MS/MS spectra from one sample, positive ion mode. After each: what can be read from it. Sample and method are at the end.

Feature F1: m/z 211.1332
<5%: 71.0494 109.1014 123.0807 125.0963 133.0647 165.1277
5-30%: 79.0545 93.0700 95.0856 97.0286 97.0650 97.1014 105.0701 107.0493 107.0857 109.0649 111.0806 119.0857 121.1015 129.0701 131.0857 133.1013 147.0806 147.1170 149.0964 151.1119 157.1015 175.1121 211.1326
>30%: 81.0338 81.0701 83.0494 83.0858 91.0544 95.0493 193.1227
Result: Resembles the [M+H-H2O]+ spectrum of Brassylic acid (O=C(O)CCCCCCCCCCCC(=O)O, m/z 227.1642); the precursor differs by -CH4. That gives C12H19O3+. The scaffold is a hypothesis. tR 614 s.
Annotated peaks: 211.1326: C12H19O3+ precursor; 193.1227: C12H17O2+ (H2O lost); 175.1121: C12H15O+ (2 H2O lost); 165.1277: C11H17O+ (CH2O2 lost); 157.1015: C12H13+ (3 H2O lost); 147.1170: C11H15+ (CH2O2 + H2O lost); 133.1013: C10H13+ (C2H6O3 lost); 131.0857: C10H11+ (C2H8O3 lost); 129.0701: C10H9+ (C2H10O3 lost); 125.0963: C8H13O+ (C4H6O2 lost); 123.0807: C8H11O+ (C4H8O2 lost); 121.1015: C9H13+ (C3H6O3 lost); 119.0857: C9H11+ (C3H8O3 lost); 111.0806: C7H11O+; 109.1014: C8H13+; 109.0649: C7H9O+; 107.0857: C8H11+; 105.0701: C8H9+; 97.1014: C7H13+; 97.0650: C6H9O+; 95.0856: C7H11+; 95.0493: C6H7O+; 93.0700: C7H9+; 91.0544: C7H7+; 83.0858: C6H11+; 83.0494: C5H7O+; 81.0701: C6H9+; 81.0338: C5H5O+; 79.0545: C6H7+

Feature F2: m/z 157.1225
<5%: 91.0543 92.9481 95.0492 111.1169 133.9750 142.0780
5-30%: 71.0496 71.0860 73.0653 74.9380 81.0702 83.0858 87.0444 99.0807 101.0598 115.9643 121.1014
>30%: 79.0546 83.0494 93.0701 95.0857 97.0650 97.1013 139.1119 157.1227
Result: Likely formula C9H16O2 ([M+H]+, ion C9H17O2+). tR 615 s.
Structure candidates for C9H16O2 [M+H]+, most likely first: Delta-nonalactone, CCCCC1CCCC(=O)O1 34%; -Nonanolactone, CCCCCC1CCC(=O)O1 8%; 4-Oxononanal, CCCCCC(=O)CCC=O 3%; other 55%
Annotated peaks: 157.1227: C9H17O2+ precursor; 139.1119: C9H15O+ (H2O lost); 121.1014: C9H13+ (2 H2O lost); 101.0598: C5H9O2+ (C4H8 lost); 99.0807: C6H11O+ (C3H6O lost); 97.1013: C7H13+ (C2H4O2 lost); 97.0650: C6H9O+ (C3H8O lost); 95.0857: C7H11+ (C2H6O2 lost); 93.0701: C7H9+ (C2H8O2 lost); 87.0444: C4H7O2+ (C5H10 lost); 83.0858: C6H11+ (C3H6O2 lost); 83.0494: C5H7O+ (C4H10O lost); 81.0702: C6H9+ (C3H8O2 lost); 79.0546: C6H7+ (C3H10O2 lost); 73.0653: C4H9O+ (C5H8O lost); 71.0860: C5H11+ (C4H6O2 lost); 71.0496: C4H7O+ (C5H10O lost)

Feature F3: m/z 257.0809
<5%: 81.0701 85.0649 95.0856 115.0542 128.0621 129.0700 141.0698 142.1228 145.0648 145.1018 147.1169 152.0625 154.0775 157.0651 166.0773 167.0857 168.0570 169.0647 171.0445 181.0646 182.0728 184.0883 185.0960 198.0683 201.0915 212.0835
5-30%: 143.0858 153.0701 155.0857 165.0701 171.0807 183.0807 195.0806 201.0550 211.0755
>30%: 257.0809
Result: The ion is C15H13O4+. tR 609 s.
Annotated peaks: 257.0809: C15H13O4+ precursor; 212.0835: C14H12O2+•; 211.0755: C14H11O2+ (CH2O2 lost); 201.0915: C13H13O2+ (C2O2 lost); 201.0550: C12H9O3+ (C3H4O lost); 195.0806: C14H11O+ (CH2O3 lost); 185.0960: C13H13O+ (C2O3 lost); 184.0883: C13H12O+•; 183.0807: C13H11O+ (C2H2O3 lost); 181.0646: C13H9O+ (C2H4O3 lost); 171.0807: C12H11O+ (C3H2O3 lost); 171.0445: C11H7O2+ (C4H6O2 lost); 169.0647: C12H9O+ (C3H4O3 lost); 168.0570: C12H8O+•; 167.0857: C13H11+ (C2H2O4 lost); 165.0701: C13H9+ (C2H4O4 lost); 157.0651: C11H9O+; 155.0857: C12H11+; 154.0775: C12H10+•; 153.0701: C12H9+; 152.0625: C12H8+•; 145.0648: C10H9O+; 143.0858: C11H11+; 141.0698: C11H9+; 129.0700: C10H9+; 128.0621: C10H8+•; 115.0542: C9H7+

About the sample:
Organism or sample type: Solanum lycopersicum
Acquired on: Q Exactive
Study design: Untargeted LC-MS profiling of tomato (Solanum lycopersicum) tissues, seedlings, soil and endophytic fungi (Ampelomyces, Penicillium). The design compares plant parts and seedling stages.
Material: Locular Tissue
Extract: methanol-water (1:1)
Method: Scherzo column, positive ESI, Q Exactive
Title: Tomato Endophyte Positive Mode
